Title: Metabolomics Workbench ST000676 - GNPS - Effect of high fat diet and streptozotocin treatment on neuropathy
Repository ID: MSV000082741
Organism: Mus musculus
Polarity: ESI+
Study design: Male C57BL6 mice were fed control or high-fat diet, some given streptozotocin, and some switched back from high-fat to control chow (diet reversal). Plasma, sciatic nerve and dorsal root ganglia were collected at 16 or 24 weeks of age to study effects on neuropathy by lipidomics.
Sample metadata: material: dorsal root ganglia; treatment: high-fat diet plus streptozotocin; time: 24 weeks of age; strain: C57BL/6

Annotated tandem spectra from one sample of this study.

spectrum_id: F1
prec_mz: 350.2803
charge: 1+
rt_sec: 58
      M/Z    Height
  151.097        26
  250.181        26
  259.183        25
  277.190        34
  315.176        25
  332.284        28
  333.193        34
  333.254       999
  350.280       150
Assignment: Ion formula C20H36N3O2+; adduct and structure open. Confidence 0.94.
Peaks: 333.254 C20H33N2O2+; 350.280 C20H36N3O2+ (precursor)

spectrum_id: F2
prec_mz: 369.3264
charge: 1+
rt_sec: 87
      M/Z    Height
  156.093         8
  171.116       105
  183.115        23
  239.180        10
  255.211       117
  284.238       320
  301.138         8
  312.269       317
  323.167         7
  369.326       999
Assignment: Likely formula C25H40N2 ([M+H]+, ion C25H41N2+). Confidence 0.89.
Peaks: 171.116 C13H15+; 255.211 C19H27+; 284.238 C20H30N+; 312.269 C22H34N+; 369.326 C25H41N2+ (precursor)

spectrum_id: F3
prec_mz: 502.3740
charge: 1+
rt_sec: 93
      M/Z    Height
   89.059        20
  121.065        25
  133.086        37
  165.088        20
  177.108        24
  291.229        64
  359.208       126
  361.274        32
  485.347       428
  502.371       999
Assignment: Likely formula C27H48O7 ([M+NH4]+, ion C27H52NO7+). Likely class: Benzene and substituted derivatives. Confidence 0.90.
Ranked candidates for C27H48O7 [M+NH4]+: CCCCCCC(C)(C)c1ccc(OCCOCCOCCOCCOCCOCCO)cc1, p=13%; CCCCCCCCCc1ccc(OCCOCCOCCOCCOCCOCCO)cc1, p=12%; none of these, p=75%
Peaks: 121.065 C8H9O+; 359.208 C18H31O7+; 485.347 C27H49O7+; 502.371 C27H52NO7+ (precursor)
